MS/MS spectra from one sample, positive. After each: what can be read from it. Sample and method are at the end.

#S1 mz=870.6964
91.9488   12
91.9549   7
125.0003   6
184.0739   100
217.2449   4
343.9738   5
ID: [M+H]+ of PC 42:2, C50H96NO8P (rule-based lipid annotation). Retention time: 17.1 min. Collision energy 27.5.
Annotated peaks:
  125.0003 C2H6O4P+
  184.0739 C5H15NO4P+

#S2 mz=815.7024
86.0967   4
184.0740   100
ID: [M+H]+ of SM 42:1;O2, C47H95N2O6P. Retention time: 17.1 min. Collision energy 27.5.
Annotated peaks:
  184.0740 C5H15NO4P+

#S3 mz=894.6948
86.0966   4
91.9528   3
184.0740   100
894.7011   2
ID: [M+H]+ of PC 44:4, C52H96NO8P (rule-based lipid annotation). Retention time: 17.1 min. Collision energy 27.5.
Annotated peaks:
  86.0966 C5H12N+
  184.0740 C5H15NO4P+
  894.7011 precursor

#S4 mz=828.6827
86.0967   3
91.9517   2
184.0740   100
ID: Level 3: PC O-40:2 | C48H94NO7P | [M+H]+. Retention time: 16.9 min. Collision energy 27.5.
Annotated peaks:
  184.0740 C5H15NO4P+

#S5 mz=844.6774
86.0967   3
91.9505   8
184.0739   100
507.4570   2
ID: PC 40:1, C48H94NO8P, [M+H]+; phosphatidylcholine by its class-specific fragments. Sum composition; the individual chains are not resolved. Retention time: 16.9 min. Collision energy 27.5.
Annotated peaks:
  184.0739 C5H15NO4P+

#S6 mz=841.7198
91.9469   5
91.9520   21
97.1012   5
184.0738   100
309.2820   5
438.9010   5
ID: sphingomyelin; SM 44:2;O2; C49H97N2O6P; [M+H]+. Only the total of carbons and double bonds is known. Retention time: 17.1 min. Collision energy 27.5.
Annotated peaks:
  97.1012 C7H13+
  184.0738 C5H15NO4P+
  309.2820 C20H37O2+

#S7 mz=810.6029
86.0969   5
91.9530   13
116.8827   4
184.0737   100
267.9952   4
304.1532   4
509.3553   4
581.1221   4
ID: phosphatidylcholine; PC 38:4; C46H84NO8P; [M+H]+. Retention time: 17.2 min. Collision energy 27.5.
Annotated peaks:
  86.0969 C5H12N+
  184.0737 C5H15NO4P+

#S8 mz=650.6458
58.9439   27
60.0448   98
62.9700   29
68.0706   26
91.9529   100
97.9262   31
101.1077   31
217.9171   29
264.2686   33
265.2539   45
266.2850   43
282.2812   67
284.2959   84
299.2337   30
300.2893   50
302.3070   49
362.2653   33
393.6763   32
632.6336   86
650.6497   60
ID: ceramide; Cer 18:1;O2/24:0; C42H83NO3; [M+H]+. Retention time: 17.3 min. Collision energy 27.5.
Annotated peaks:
  60.0448 C2H6NO+
  264.2686 C18H34N+
  265.2539 C18H33O+
  266.2850 C18H36N+
  282.2812 C18H36NO+
  284.2959 C18H38NO+
  300.2893 C18H38NO2+
  302.3070 C18H40NO2+
  632.6336 C42H82NO2+
  650.6497 precursor

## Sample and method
Organism: Mus musculus
Mass spectrometer: Thermo Q Exactive Orbitrap
Study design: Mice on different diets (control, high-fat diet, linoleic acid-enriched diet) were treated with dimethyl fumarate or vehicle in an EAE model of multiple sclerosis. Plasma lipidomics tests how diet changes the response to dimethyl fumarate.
Treatment: vehicle
Medium: control diet
Material: blood plasma
Run details: diet: ctrl; chromatography: Reversed phase; Thermo Acclaim C30 (150 x 2.1mm,3um)
Data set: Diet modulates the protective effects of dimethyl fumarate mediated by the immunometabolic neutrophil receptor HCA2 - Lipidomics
